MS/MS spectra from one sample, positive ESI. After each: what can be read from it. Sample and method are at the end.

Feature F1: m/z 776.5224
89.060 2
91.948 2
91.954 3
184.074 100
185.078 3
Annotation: Ion C44H75NO8P+, likely [M+H]+ of C44H74NO8P; structure open. Likely class: Glycerophospholipids. tR 6.3 min. Energy setting: 27.5.
Peak assignments: 184.074 C5H15NO4P+

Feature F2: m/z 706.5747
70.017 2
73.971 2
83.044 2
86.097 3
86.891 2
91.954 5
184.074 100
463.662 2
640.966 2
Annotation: [M+H]+ of PC O-31:0, C39H80NO7P (rule-based lipid annotation). tR 10.9 min. Energy setting: 27.5.
Peak assignments: 184.074 C5H15NO4P+

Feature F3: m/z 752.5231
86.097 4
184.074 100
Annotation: [M+H]+ of PC 34:5, C42H74NO8P. tR 6.5 min. Energy setting: 27.5.
Peak assignments: 184.074 C5H15NO4P+

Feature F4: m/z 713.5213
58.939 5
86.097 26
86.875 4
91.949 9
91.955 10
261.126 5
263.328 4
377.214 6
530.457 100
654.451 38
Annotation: [M+Na]+ of SM 32:1;O3, C37H75N2O7P. tR 6.5 min. Energy setting: 27.5.
Peak assignments: 86.097 C5H12N+; 654.451 C34H66NNaO7P+ (C3H9N lost)

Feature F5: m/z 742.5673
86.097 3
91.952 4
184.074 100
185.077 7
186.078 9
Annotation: Ion C42H81NO7P+, likely [M+H]+ of C42H80NO7P; structure open. Likely class: Glycerophospholipids. tR 8.7 min. Energy setting: 27.5.
Peak assignments: 184.074 C5H15NO4P+

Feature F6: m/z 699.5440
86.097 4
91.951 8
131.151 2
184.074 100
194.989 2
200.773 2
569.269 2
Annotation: Level 3: SM 34:3;O2 | C39H75N2O6P | [M+H]+. Sum composition; the individual chains are not resolved. tR 6.3 min. Energy setting: 27.5.
Peak assignments: 86.097 C5H12N+; 184.074 C5H15NO4P+

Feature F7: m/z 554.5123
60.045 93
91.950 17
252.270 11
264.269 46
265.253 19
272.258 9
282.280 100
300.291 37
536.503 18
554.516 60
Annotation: Composition C34H68NO4+; not identified further. tR 7.8 min. Energy setting: 27.5.
Peak assignments: 60.045 C2H6NO+; 252.270 C17H34N+; 264.269 C18H34N+; 265.253 C18H33O+; 272.258 C16H34NO2+; 282.280 C18H36NO+; 300.291 C18H38NO2+; 536.503 C34H66NO3+ (H2O lost); 554.516 precursor

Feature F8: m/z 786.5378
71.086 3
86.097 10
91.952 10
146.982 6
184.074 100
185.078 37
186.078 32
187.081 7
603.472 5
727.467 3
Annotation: Composition C44H78NNaO7P+; not identified further. Likely class: Glycerophospholipids. This ion alone may not settle the call. tR 7.9 min. Energy setting: 27.5.
Peak assignments: 86.097 C5H12N+; 146.982 C2H5NaO4P+

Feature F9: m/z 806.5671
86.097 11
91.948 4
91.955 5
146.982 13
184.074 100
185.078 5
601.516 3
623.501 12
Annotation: Ion C46H81NO8P+, likely [M+H]+ of C46H80NO8P; structure open. Likely class: Glycerophospholipids. tR 10.5 min. Energy setting: 27.5.
Peak assignments: 86.097 C5H12N+; 184.074 C5H15NO4P+

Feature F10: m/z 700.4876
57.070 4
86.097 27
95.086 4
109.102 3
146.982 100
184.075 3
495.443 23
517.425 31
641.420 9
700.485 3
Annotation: [M+Na]+ of PC 28:0, C36H72NO8P. tR 7.3 min. Energy setting: 27.5.
Peak assignments: 86.097 C5H12N+; 146.982 C2H5NaO4P+; 641.420 C33H63NaO8P+ (C3H9N lost); 700.485 precursor

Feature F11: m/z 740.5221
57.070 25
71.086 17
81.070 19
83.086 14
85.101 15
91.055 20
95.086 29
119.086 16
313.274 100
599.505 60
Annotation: Fragments are those of a phosphatidylethanolamine. Mass fits PE 36:4, C41H74NO8P, as [M+H]+. tR 9.4 min. Energy setting: 27.5.
Peak assignments: 57.070 C4H9+; 71.086 C5H11+; 81.070 C6H9+; 83.086 C6H11+; 85.101 C6H13+; 91.055 C7H7+; 95.086 C7H11+; 119.086 C9H11+; 313.274 C19H37O3+; 599.505 C39H67O4+

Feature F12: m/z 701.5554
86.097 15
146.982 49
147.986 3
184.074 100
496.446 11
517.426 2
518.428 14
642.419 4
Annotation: [M+H]+ of SM 34:2;O2, C39H77N2O6P. tR 7.0 min. Energy setting: 27.5.
Peak assignments: 86.097 C5H12N+; 184.074 C5H15NO4P+

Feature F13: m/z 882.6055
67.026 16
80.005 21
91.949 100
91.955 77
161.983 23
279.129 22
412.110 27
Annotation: Not annotated. tR 11.5 min. Energy setting: 27.5.

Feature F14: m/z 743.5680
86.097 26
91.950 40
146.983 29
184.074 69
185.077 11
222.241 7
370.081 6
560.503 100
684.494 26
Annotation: [M+Na]+ of SM 34:0;O3, C39H81N2O7P. tR 7.7 min. Energy setting: 27.5.
Peak assignments: 86.097 C5H12N+; 146.983 C2H5NaO4P+; 684.494 C36H72NNaO7P+ (C3H9N lost)

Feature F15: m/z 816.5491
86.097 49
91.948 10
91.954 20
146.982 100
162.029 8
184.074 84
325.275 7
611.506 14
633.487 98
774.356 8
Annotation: Tentative composition C45H80NNaO8P+. tR 8.1 min. Energy setting: 27.5.
Peak assignments: 86.097 C5H12N+; 146.982 C2H5NaO4P+; 162.029 C3H10NNaO3P+

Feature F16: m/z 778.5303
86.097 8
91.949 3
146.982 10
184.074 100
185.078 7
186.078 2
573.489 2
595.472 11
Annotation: [M+H]+ of PC 36:6, C44H76NO8P. tR 8.7 min. Energy setting: 27.5.
Peak assignments: 86.097 C5H12N+; 184.074 C5H15NO4P+

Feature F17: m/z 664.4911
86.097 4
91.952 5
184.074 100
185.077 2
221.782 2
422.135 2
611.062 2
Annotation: Lipid: PC 27:0 (C35H70NO8P, [M+H]+). Sum composition; the individual chains are not resolved. tR 6.4 min. Energy setting: 27.5.
Peak assignments: 184.074 C5H15NO4P+

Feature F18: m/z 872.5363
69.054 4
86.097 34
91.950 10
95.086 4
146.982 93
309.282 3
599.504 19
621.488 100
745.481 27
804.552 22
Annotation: Unassigned. tR 8.2 min. Energy setting: 27.5.

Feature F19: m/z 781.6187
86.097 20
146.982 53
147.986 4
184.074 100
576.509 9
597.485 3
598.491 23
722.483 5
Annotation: [M+H]+ of SM 40:4;O2, C45H85N2O6P. tR 9.5 min. Energy setting: 27.5.
Peak assignments: 86.097 C5H12N+; 184.074 C5H15NO4P+

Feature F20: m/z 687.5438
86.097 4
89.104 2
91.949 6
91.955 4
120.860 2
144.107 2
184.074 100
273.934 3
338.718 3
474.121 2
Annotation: [M+H]+ of SM 33:2;O2, C38H75N2O6P (rule-based lipid annotation). tR 6.5 min. Energy setting: 27.5.
Peak assignments: 86.097 C5H12N+; 184.074 C5H15NO4P+

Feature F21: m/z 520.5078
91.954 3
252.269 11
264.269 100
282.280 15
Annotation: Fragments are those of a ceramide. Mass fits Cer 18:1;O2/16:0, C34H67NO3, as [M+H-H2O]+. Double-bond positions are not determined. tR 9.0 min. Energy setting: 27.5.
Peak assignments: 252.269 C17H34N+; 264.269 C18H34N+; 282.280 C18H36NO+

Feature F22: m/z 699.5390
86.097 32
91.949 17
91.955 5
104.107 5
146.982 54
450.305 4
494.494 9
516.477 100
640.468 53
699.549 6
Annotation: [M+Na]+ of SM 32:0;O2, C37H77N2O6P. tR 7.5 min. Energy setting: 27.5.
Peak assignments: 86.097 C5H12N+; 104.107 C5H14NO+; 494.494 C32H64NO2+; 640.468 C34H68NNaO6P+ (C3H9N lost); 699.549 precursor

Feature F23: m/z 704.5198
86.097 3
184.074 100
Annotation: Ion C38H75NO8P+, likely [M+H]+ of C38H74NO8P; structure open. Likely class: Glycerophospholipids. tR 7.1 min. Energy setting: 27.5.
Peak assignments: 184.074 C5H15NO4P+

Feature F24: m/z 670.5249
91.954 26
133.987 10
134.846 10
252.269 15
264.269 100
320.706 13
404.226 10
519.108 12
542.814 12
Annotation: Head-group and chain ions give hexosylceramide: HexCer 18:1;O2/14:1, C38H71NO8, [M+H]+. Double-bond positions are not determined. tR 7.0 min. Energy setting: 27.5.
Peak assignments: 252.269 C17H34N+; 264.269 C18H34N+; 404.226 C19H34NO8+

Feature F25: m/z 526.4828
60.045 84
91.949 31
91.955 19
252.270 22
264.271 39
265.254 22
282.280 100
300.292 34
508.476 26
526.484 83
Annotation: Composition C32H64NO4+; not identified further. Likely class: Sphingolipids. tR 6.4 min. Energy setting: 27.5.
Peak assignments: 60.045 C2H6NO+; 252.270 C17H34N+; 264.271 C18H34N+; 265.254 C18H33O+; 282.280 C18H36NO+; 300.292 C18H38NO2+; 508.476 C32H62NO3+ (H2O lost); 526.484 precursor

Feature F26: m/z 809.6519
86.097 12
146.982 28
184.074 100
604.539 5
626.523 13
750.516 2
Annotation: [M+H]+ of SM 42:4;O2, C47H89N2O6P. This ion alone may not settle the call. tR 11.6 min. Energy setting: 27.5.
Peak assignments: 86.097 C5H12N+; 184.074 C5H15NO4P+

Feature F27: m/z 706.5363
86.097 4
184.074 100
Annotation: [M+H]+ of PC 30:0, C38H76NO8P. tR 8.6 min. Energy setting: 27.5.
Peak assignments: 184.074 C5H15NO4P+

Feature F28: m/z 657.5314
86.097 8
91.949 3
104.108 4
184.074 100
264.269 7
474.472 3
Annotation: Ion C37H74N2O5P+, likely [M+H-H2O]+ of C37H75N2O6P; structure open. Likely class: Sphingolipids. tR 6.9 min. Energy setting: 27.5.
Peak assignments: 86.097 C5H12N+; 184.074 C5H15NO4P+; 264.269 C18H34N+

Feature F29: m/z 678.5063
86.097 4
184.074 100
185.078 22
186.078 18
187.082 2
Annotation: [M+H]+ of PC 28:0, C36H72NO8P; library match, given at the level the spectrum supports. Only the total of carbons and double bonds is known. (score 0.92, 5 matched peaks). tR 6.9 min. Energy setting: 27.5.
Peak assignments: 86.097 C5H12N+; 184.074 C5H15NO4P+

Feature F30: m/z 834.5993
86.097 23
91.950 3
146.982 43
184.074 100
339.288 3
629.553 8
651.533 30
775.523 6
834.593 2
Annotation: [M+H]+ of PC 40:6, C48H84NO8P. tR 11.6 min. Energy setting: 27.5.
Peak assignments: 86.097 C5H12N+; 184.074 C5H15NO4P+; 629.553 C41H73O4+; 775.523 C45H76O8P+ (C3H9N lost)

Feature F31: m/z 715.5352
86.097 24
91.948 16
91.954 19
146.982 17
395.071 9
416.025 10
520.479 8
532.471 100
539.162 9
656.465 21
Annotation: Ion C37H77N2NaO7P+, likely [M+Na]+ of C37H77N2O7P; structure open. Likely class: Sphingolipids. tR 6.3 min. Energy setting: 27.5.
Peak assignments: 86.097 C5H12N+; 656.465 C34H68NNaO7P+ (C3H9N lost)

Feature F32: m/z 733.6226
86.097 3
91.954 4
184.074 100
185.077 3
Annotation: Level 3: SM 36:0;O2 | C41H85N2O6P | [M+H]+. tR 11.3 min. Energy setting: 27.5.
Peak assignments: 184.074 C5H15NO4P+

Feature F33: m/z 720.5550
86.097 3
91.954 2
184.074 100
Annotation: Level 3: PC 31:0 | C39H78NO8P | [M+H]+. tR 9.6 min. Energy setting: 27.5.
Peak assignments: 184.074 C5H15NO4P+

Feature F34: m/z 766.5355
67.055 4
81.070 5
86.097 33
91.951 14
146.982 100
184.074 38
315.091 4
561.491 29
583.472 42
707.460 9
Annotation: Tentative composition C41H78NNaO8P+. tR 8.1 min. Energy setting: 27.5.
Peak assignments: 67.055 C5H7+; 81.070 C6H9+; 86.097 C5H12N+; 146.982 C2H5NaO4P+; 707.460 C38H69NaO8P+ (C3H9N lost)

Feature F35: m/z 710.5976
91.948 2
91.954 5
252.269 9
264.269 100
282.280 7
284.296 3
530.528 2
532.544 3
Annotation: Ion C42H80NO7+, likely [M+H-H2O]+ of C42H81NO8; structure open. Likely class: Sphingolipids. tR 11.1 min. Energy setting: 27.5.
Peak assignments: 252.269 C17H34N+; 264.269 C18H34N+; 282.280 C18H36NO+

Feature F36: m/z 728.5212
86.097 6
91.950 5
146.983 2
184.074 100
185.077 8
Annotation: Ion C40H75NO8P+, likely [M+H]+ of C40H74NO8P; structure open. Likely class: Glycerophospholipids. tR 7.6 min. Energy setting: 27.5.
Peak assignments: 86.097 C5H12N+; 184.074 C5H15NO4P+

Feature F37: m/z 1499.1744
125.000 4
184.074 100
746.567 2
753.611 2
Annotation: No annotation. tR 9.7 min. Energy setting: 27.5.

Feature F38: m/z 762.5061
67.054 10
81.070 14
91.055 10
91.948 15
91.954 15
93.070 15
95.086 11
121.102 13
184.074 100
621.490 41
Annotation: Composition C43H73NO8P+; not identified further. Likely class: Glycerophospholipids. tR 7.5 min. Energy setting: 27.5.
Peak assignments: 67.054 C5H7+; 81.070 C6H9+; 91.055 C7H7+; 93.070 C7H9+; 95.086 C7H11+; 121.102 C9H13+; 184.074 C5H15NO4P+; 621.490 C41H65O4+

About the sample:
Species: Mus musculus
MS platform: Thermo Q Exactive Orbitrap
Medium: linoleic acid-enriched diet
Material: blood plasma
Treatment: dimethyl fumarate
This injection: chromatography: Reversed phase; Thermo Acclaim C30 (150 x 2.1mm,3um); diet: LA
Project: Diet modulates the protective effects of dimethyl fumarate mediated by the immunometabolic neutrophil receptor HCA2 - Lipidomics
